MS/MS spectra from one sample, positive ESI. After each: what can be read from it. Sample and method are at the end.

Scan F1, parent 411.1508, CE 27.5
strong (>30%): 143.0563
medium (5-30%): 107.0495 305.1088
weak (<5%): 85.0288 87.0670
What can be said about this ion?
No confident match or formula.

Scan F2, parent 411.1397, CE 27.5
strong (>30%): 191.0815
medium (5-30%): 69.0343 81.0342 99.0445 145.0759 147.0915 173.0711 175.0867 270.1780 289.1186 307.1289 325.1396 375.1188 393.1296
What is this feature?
C18H23N2O9+; most likely C18H22N2O9 as [M+H]+. No structure assigned. Class: Diazanaphthalenes.
Structure candidates for C18H22N2O9 [M+H]+, most likely first: Cc1cc2[nH]c(=O)c(=O)n(CC(O)C(O)C(O)COC(=O)CC(=O)O)c2cc1C (in silico), p=0.19; other, p=0.81
Annotated peaks: m/z 69.0343 C4H5O+; m/z 81.0342 C5H5O+; m/z 99.0445 C5H7O2+; m/z 145.0759 C9H9N2+; m/z 147.0915 C9H11N2+; m/z 173.0711 C10H9N2O+; m/z 175.0867 C10H11N2O+; m/z 191.0815 C10H11N2O2+; m/z 289.1186 C15H17N2O4+; m/z 307.1289 C15H19N2O5+; m/z 325.1396 C15H21N2O6+ (C3H2O3 lost); m/z 375.1188 C18H19N2O7+ (2 H2O lost); m/z 393.1296 C18H21N2O8+ (H2O lost)

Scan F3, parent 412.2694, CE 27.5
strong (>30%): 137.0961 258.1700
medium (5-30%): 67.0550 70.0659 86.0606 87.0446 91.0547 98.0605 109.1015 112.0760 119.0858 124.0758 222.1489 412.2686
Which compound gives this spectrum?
Ion formula C22H38NO6+; adduct and structure open.
Annotated peaks: m/z 67.0550 C5H7+; m/z 70.0659 C4H8N+; m/z 86.0606 C4H8NO+; m/z 87.0446 C4H7O2+; m/z 91.0547 C7H7+; m/z 98.0605 C5H8NO+; m/z 109.1015 C8H13+; m/z 112.0760 C6H10NO+; m/z 119.0858 C9H11+; m/z 124.0758 C7H10NO+; m/z 137.0961 C9H13O+; m/z 222.1489 C13H20NO2+; m/z 258.1700 C13H24NO4+; m/z 412.2686 precursor

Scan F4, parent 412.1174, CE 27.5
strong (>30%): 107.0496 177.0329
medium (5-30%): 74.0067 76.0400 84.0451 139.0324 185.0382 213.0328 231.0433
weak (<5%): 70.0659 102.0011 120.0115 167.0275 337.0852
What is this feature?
Ion formula C17H22N3O7S+; adduct and structure open. Class: Carboxylic acids and derivatives.
Annotated peaks: m/z 70.0659 C4H8N+; m/z 74.0067 C2H4NS+; m/z 76.0400 C2H6NO2+; m/z 84.0451 C4H6NO+; m/z 102.0011 C3H4NOS+; m/z 107.0496 C7H7O+; m/z 139.0324 C6H7N2S+; m/z 177.0329 C5H9N2O3S+

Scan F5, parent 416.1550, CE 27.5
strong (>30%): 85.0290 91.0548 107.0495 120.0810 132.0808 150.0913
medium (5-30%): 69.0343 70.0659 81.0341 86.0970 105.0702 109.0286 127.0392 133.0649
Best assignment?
Ion formula C18H26NO10+; adduct and structure open.
Annotated peaks: m/z 69.0343 C4H5O+; m/z 70.0659 C4H8N+; m/z 81.0341 C5H5O+; m/z 85.0290 C4H5O2+; m/z 86.0970 C5H12N+; m/z 91.0548 C7H7+; m/z 105.0702 C8H9+; m/z 107.0495 C7H7O+; m/z 109.0286 C6H5O2+; m/z 120.0810 C8H10N+; m/z 127.0392 C6H7O3+; m/z 132.0808 C9H10N+; m/z 133.0649 C9H9O+; m/z 150.0913 C9H12NO+

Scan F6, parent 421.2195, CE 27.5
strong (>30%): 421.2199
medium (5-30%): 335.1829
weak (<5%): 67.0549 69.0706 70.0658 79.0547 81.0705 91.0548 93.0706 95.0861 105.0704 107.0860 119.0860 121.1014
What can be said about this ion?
Ion formula C21H34NaO7+; adduct and structure open.
Annotated peaks: m/z 67.0549 C5H7+; m/z 69.0706 C5H9+; m/z 79.0547 C6H7+; m/z 81.0705 C6H9+; m/z 91.0548 C7H7+; m/z 93.0706 C7H9+; m/z 95.0861 C7H11+; m/z 105.0704 C8H9+; m/z 107.0860 C8H11+; m/z 119.0860 C9H11+; m/z 121.1014 C9H13+; m/z 335.1829 C17H28NaO5+ (C4H6O2 lost); m/z 421.2199 precursor

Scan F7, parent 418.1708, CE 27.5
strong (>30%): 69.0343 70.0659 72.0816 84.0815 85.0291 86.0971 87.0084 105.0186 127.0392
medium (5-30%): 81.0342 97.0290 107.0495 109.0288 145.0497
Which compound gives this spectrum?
Ion formula C18H28NO10+; adduct and structure open.
Annotated peaks: m/z 69.0343 C4H5O+; m/z 81.0342 C5H5O+; m/z 85.0291 C4H5O2+; m/z 87.0084 C3H3O3+; m/z 97.0290 C5H5O2+; m/z 105.0186 C3H5O4+; m/z 107.0495 C7H7O+; m/z 109.0288 C6H5O2+; m/z 127.0392 C6H7O3+; m/z 145.0497 C6H9O4+

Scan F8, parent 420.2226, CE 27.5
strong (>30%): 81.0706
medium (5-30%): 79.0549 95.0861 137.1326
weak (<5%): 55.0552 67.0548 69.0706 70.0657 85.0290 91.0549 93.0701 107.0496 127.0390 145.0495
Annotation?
C19H34NO9+; most likely C19H30O9 as [M+NH4]+. No structure assigned.
Structure candidates for C19H30O9 [M+NH4]+, most likely first: C=CC(C)(CCC=C(C)C)OC1OC(COC(=O)CC(=O)O)C(O)C(O)C1O, p=0.44; CC(C)=CCCC(C)=CCOC1OC(COC(=O)CC(=O)O)C(O)C(O)C1O, p=0.33; other, p=0.23
Annotated peaks: m/z 79.0549 C6H7+; m/z 81.0706 C6H9+; m/z 95.0861 C7H11+; m/z 137.1326 C10H17+

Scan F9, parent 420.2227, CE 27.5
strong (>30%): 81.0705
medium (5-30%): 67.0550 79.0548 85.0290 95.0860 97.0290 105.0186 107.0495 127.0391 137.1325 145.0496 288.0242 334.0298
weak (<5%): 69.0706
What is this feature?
C19H34NO9+; most likely C19H30O9 as [M+NH4]+. No structure assigned.
Structure candidates for C19H30O9 [M+NH4]+, most likely first: CC(C)=CCCC(C)=CCOC1OC(COC(=O)CC(=O)O)C(O)C(O)C1O, p=0.19; C=CC(C)(CCC=C(C)C)OC1OC(COC(=O)CC(=O)O)C(O)C(O)C1O, p=0.16; other, p=0.65
Annotated peaks: m/z 67.0550 C5H7+; m/z 69.0706 C5H9+; m/z 79.0548 C6H7+; m/z 81.0705 C6H9+; m/z 85.0290 C4H5O2+; m/z 95.0860 C7H11+; m/z 97.0290 C5H5O2+; m/z 105.0186 C3H5O4+; m/z 107.0495 C7H7O+; m/z 127.0391 C6H7O3+; m/z 137.1325 C10H17+; m/z 145.0496 C6H9O4+

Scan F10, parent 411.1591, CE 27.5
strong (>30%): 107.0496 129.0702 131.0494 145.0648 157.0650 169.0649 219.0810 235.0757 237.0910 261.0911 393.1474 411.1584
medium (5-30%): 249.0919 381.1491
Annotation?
Precursor ion composition C27H23O4+; no structure assigned.
Annotated peaks: m/z 107.0496 C7H7O+; m/z 129.0702 C10H9+; m/z 131.0494 C9H7O+; m/z 145.0648 C10H9O+; m/z 157.0650 C11H9O+; m/z 169.0649 C12H9O+; m/z 219.0810 C16H11O+; m/z 235.0757 C16H11O2+; m/z 237.0910 C16H13O2+; m/z 249.0919 C17H13O2+; m/z 261.0911 C18H13O2+; m/z 381.1491 C26H21O3+ (CH2O lost); m/z 411.1584 precursor

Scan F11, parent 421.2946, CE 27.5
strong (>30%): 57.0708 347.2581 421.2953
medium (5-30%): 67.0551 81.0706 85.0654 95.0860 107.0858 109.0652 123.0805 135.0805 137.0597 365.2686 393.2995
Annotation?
Ion formula C25H41O5+; adduct and structure open.
Annotated peaks: m/z 57.0708 C4H9+; m/z 67.0551 C5H7+; m/z 81.0706 C6H9+; m/z 85.0654 C5H9O+; m/z 95.0860 C7H11+; m/z 107.0858 C8H11+; m/z 109.0652 C7H9O+; m/z 123.0805 C8H11O+; m/z 135.0805 C9H11O+; m/z 137.0597 C8H9O2+; m/z 347.2581 C22H35O3+ (C3H6O2 lost); m/z 365.2686 C22H37O4+ (C3H4O lost); m/z 421.2953 precursor

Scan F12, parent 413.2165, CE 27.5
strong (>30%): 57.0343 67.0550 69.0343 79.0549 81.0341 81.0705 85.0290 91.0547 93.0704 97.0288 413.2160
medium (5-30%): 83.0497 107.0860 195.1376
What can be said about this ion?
Ion formula C21H33O8+; adduct and structure open.
Annotated peaks: m/z 57.0343 C3H5O+; m/z 67.0550 C5H7+; m/z 69.0343 C4H5O+; m/z 79.0549 C6H7+; m/z 81.0341 C5H5O+; m/z 81.0705 C6H9+; m/z 83.0497 C5H7O+; m/z 85.0290 C4H5O2+; m/z 91.0547 C7H7+; m/z 93.0704 C7H9+; m/z 97.0288 C5H5O2+; m/z 107.0860 C8H11+; m/z 195.1376 C12H19O2+; m/z 413.2160 precursor

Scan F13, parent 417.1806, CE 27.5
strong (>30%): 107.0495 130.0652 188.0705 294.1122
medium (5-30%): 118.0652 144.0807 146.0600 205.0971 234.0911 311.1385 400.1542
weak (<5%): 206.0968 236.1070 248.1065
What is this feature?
C25H25N2O4+; most likely C25H24N2O4 as [M+H]+. No structure assigned.
Annotated peaks: m/z 107.0495 C7H7O+; m/z 118.0652 C8H8N+; m/z 130.0652 C9H8N+; m/z 144.0807 C10H10N+; m/z 146.0600 C9H8NO+; m/z 188.0705 C11H10NO2+; m/z 205.0971 C11H13N2O2+; m/z 234.0911 C16H12NO+; m/z 400.1542 C25H22NO4+ (NH3 lost)

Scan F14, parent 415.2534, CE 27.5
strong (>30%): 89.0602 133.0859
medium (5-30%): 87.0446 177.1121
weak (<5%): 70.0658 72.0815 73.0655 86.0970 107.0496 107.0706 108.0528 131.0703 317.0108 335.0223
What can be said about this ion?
[M+H]+ of C18H38O10: Nonaethylene glycol, OCCOCCOCCOCCOCCOCCOCCOCCOCCO. Class: Organooxygen compounds.
Structure candidates for C18H38O10 [M+H]+, most likely first: Nonaethylene glycol, OCCOCCOCCOCCOCCOCCOCCOCCOCCO, p=0.92; other, p=0.08
Annotated peaks: m/z 87.0446 C4H7O2+; m/z 89.0602 C4H9O2+ (*CCOCCO); m/z 133.0859 C6H13O3+ (*CCOCCOCCO); m/z 177.1121 C8H17O4+ (*CCOCCOCCOCCO)

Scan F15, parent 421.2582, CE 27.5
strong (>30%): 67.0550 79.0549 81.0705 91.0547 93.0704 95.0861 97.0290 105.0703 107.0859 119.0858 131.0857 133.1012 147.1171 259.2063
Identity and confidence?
Ion formula C24H37O6+; adduct and structure open.
Annotated peaks: m/z 67.0550 C5H7+; m/z 79.0549 C6H7+; m/z 81.0705 C6H9+; m/z 91.0547 C7H7+; m/z 93.0704 C7H9+; m/z 95.0861 C7H11+; m/z 97.0290 C5H5O2+; m/z 105.0703 C8H9+; m/z 107.0859 C8H11+; m/z 119.0858 C9H11+; m/z 131.0857 C10H11+; m/z 133.1012 C10H13+; m/z 147.1171 C11H15+; m/z 259.2063 C18H27O+

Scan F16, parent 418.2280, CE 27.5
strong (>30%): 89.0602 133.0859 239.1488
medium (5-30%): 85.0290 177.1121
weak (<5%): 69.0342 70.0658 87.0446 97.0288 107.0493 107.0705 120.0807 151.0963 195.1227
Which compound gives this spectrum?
C16H36NO11+; most likely C16H32O11 as [M+NH4]+. No structure assigned. Class: Organooxygen compounds.
Structure candidates for C16H32O11 [M+NH4]+, most likely first: OCCOCCOCCOCCOCCOC1OC(CO)C(O)C(O)C1O (in silico), p=0.20; other, p=0.80
Annotated peaks: m/z 85.0290 C4H5O2+; m/z 89.0602 C4H9O2+; m/z 133.0859 C6H13O3+; m/z 151.0963 C6H15O4+; m/z 177.1121 C8H17O4+; m/z 239.1488 C10H23O6+

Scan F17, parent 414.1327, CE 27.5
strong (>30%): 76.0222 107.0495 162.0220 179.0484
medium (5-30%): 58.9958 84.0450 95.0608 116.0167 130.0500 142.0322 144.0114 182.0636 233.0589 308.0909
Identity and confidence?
[M+H]+ of S-(4-Hydroxybenzyl)glutathione (C17H23N3O7S); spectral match. NC(CCC(=O)NC(CSCc1ccc(O)cc1)C(=O)NCC(=O)O)C(=O)O The isomer C=CC=CC=CC(=O)NC(CCC(=O)NC(CS)C(=O)NCC(=O)O)C(=O)O fits about as well. Belongs to Organic acids and derivatives > Carboxylic acids and derivatives.
Annotated peaks: m/z 58.9958 C2H3S+; m/z 76.0222 C2H6NS+; m/z 84.0450 C4H6NO+; m/z 107.0495 C7H7O+; m/z 116.0167 C4H6NOS+; m/z 130.0500 C5H8NO3+; m/z 142.0322 C6H8NOS+; m/z 144.0114 C5H6NO2S+; m/z 162.0220 C5H8NO3S+; m/z 179.0484 C5H11N2O3S+; m/z 182.0636 C9H12NOS+; m/z 308.0909 C15H16O7+•

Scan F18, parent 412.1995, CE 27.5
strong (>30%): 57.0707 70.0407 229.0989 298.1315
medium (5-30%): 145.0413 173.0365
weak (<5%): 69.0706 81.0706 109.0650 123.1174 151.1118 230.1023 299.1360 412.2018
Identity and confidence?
Unassigned.

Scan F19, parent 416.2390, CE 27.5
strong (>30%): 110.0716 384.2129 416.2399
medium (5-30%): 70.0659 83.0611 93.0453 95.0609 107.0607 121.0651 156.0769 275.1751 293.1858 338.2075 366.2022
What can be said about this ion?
Tentative composition C19H34N3O7+.
Annotated peaks: m/z 70.0659 C4H8N+; m/z 83.0611 C4H7N2+; m/z 93.0453 C5H5N2+; m/z 95.0609 C5H7N2+; m/z 107.0607 C6H7N2+; m/z 110.0716 C5H8N3+; m/z 121.0651 C8H9O+; m/z 156.0769 C6H10N3O2+; m/z 293.1858 C16H25N2O3+; m/z 338.2075 C17H28N3O4+ (C2H6O3 lost); m/z 366.2022 C18H28N3O5+ (CH6O2 lost); m/z 384.2129 C18H30N3O6+ (CH4O lost); m/z 416.2399 precursor

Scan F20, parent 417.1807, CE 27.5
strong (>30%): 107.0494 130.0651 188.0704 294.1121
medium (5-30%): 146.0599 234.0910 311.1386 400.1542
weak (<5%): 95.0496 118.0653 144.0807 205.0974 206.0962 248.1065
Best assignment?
C25H25N2O4+; most likely C25H24N2O4 as [M+H]+. No structure assigned.
Annotated peaks: m/z 107.0494 C7H7O+; m/z 118.0653 C8H8N+; m/z 130.0651 C9H8N+; m/z 144.0807 C10H10N+; m/z 146.0599 C9H8NO+; m/z 188.0704 C11H10NO2+; m/z 400.1542 C25H22NO4+ (NH3 lost)

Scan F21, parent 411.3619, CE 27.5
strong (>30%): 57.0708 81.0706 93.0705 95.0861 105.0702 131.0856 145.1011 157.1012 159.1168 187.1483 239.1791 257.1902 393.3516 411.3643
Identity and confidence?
Ion formula C29H47O+; adduct and structure open.
Annotated peaks: m/z 57.0708 C4H9+; m/z 81.0706 C6H9+; m/z 93.0705 C7H9+; m/z 95.0861 C7H11+; m/z 105.0702 C8H9+; m/z 131.0856 C10H11+; m/z 145.1011 C11H13+; m/z 157.1012 C12H13+; m/z 159.1168 C12H15+; m/z 187.1483 C14H19+; m/z 239.1791 C18H23+; m/z 257.1902 C18H25O+; m/z 393.3516 C29H45+ (H2O lost); m/z 411.3643 precursor

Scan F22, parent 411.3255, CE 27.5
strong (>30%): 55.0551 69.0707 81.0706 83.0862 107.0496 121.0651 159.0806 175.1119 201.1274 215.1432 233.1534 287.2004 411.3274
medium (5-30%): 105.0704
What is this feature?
Ion formula C28H43O2+; adduct and structure open.
Annotated peaks: m/z 55.0551 C4H7+; m/z 69.0707 C5H9+; m/z 81.0706 C6H9+; m/z 83.0862 C6H11+; m/z 105.0704 C8H9+; m/z 107.0496 C7H7O+; m/z 121.0651 C8H9O+; m/z 159.0806 C11H11O+; m/z 175.1119 C12H15O+; m/z 201.1274 C14H17O+; m/z 215.1432 C15H19O+; m/z 233.1534 C15H21O2+; m/z 287.2004 C19H27O2+; m/z 411.3274 precursor

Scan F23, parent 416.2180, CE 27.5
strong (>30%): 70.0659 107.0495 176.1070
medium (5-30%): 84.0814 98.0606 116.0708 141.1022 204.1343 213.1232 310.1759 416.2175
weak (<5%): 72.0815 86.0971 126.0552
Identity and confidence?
C22H30N3O5+; most likely C22H29N3O5 as [M+H]+. No structure assigned. Class: Carboxylic acids and derivatives.
Structure candidates for C22H29N3O5 [M+H]+, most likely first: O=C(O)C1CCCN1C(=O)C1CCCN1C(=O)C1CCCN1Cc1ccccc1O (in silico), p=0.09; O=C(O)C1CCCN1C(=O)C1CCCN1C(=O)C1CCCN1Cc1ccc(O)cc1 (in silico), p=0.03; other, p=0.88
Annotated peaks: m/z 70.0659 C4H8N+; m/z 84.0814 C5H10N+; m/z 86.0971 C5H12N+; m/z 98.0606 C5H8NO+; m/z 107.0495 C7H7O+; m/z 116.0708 C5H10NO2+; m/z 141.1022 C7H13N2O+; m/z 176.1070 C11H14NO+; m/z 204.1343 C8H18N3O3+; m/z 213.1232 C10H17N2O3+; m/z 416.2175 precursor

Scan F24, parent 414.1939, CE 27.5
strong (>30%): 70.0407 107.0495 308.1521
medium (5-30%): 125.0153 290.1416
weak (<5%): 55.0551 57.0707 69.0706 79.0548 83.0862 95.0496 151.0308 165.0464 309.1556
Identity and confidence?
Unknown.

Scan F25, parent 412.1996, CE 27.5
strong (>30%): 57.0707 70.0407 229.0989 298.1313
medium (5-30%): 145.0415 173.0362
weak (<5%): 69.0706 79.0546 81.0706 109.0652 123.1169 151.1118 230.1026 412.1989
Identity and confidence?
No annotation.

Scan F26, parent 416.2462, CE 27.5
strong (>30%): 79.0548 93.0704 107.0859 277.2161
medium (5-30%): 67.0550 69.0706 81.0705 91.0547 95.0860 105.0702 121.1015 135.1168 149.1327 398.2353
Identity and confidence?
Ion formula C21H38NO5S+; adduct and structure open.
Annotated peaks: m/z 67.0550 C5H7+; m/z 69.0706 C5H9+; m/z 79.0548 C6H7+; m/z 81.0705 C6H9+; m/z 91.0547 C7H7+; m/z 93.0704 C7H9+; m/z 95.0860 C7H11+; m/z 105.0702 C8H9+; m/z 107.0859 C8H11+; m/z 121.1015 C9H13+; m/z 135.1168 C10H15+; m/z 149.1327 C11H17+; m/z 277.2161 C18H29O2+

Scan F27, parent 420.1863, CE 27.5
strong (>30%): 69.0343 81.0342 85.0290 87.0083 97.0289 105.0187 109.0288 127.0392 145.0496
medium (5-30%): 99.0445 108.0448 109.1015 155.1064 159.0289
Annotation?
Level 3: related to the [M+NH4]+ ion of a known compound, Cc1cc(OC2OC(COC(=O)CC(=O)O)C(O)C(O)C2O)c(C(C)C)cc1O, with -C (-12.0000 Da). 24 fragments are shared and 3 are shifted. Likely C18H26O10, observed as [M+NH4]+. The link is tentative.
Annotated peaks: m/z 69.0343 C4H5O+; m/z 81.0342 C5H5O+; m/z 85.0290 C4H5O2+; m/z 87.0083 C3H3O3+; m/z 97.0289 C5H5O2+; m/z 99.0445 C5H7O2+; m/z 105.0187 C3H5O4+; m/z 108.0448 C6H6NO+; m/z 109.0288 C6H5O2+; m/z 127.0392 C6H7O3+; m/z 145.0496 C6H9O4+; m/z 159.0289 C6H7O5+

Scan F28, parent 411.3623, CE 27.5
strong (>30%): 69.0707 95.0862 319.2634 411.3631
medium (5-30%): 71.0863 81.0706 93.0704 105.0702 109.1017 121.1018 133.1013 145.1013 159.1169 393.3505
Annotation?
Ion formula C29H47O+; adduct and structure open. Class: Steroids and steroid derivatives.
Annotated peaks: m/z 69.0707 C5H9+; m/z 71.0863 C5H11+; m/z 81.0706 C6H9+; m/z 93.0704 C7H9+; m/z 95.0862 C7H11+; m/z 105.0702 C8H9+; m/z 109.1017 C8H13+; m/z 121.1018 C9H13+; m/z 133.1013 C10H13+; m/z 145.1013 C11H13+; m/z 159.1169 C12H15+; m/z 411.3631 precursor

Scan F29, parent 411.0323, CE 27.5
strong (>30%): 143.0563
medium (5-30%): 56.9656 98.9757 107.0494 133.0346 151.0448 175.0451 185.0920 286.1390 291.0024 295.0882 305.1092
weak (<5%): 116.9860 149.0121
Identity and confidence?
Not annotated.

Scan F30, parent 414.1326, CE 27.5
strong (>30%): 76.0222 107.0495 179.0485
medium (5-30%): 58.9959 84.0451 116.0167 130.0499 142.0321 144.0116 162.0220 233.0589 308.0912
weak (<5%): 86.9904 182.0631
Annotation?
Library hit: S-(4-Hydroxybenzyl)glutathione; C17H23N3O7S; [M+H]+; O=C(O)CNC(=O)C(CSCc1ccc(O)cc1)NC(=O)CCC(N)C(=O)O. The isomer C=CC=CC=CC(=O)NC(CCC(=O)NC(CS)C(=O)NCC(=O)O)C(=O)O fits about as well. Class: Organic acids and derivatives / Carboxylic acids and derivatives.
Annotated peaks: m/z 58.9959 C2H3S+; m/z 76.0222 C2H6NS+; m/z 84.0451 C4H6NO+; m/z 86.9904 C3H3OS+; m/z 107.0495 C7H7O+; m/z 116.0167 C4H6NOS+; m/z 130.0499 C5H8NO3+; m/z 142.0321 C6H8NOS+; m/z 144.0116 C5H6NO2S+; m/z 162.0220 C5H8NO3S+; m/z 179.0485 C5H11N2O3S+; m/z 182.0631 C9H12NOS+; m/z 308.0912 C10H18N3O6S+

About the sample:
Study organism: Cucurbita moschata
Instrument: Q Exactive
Title: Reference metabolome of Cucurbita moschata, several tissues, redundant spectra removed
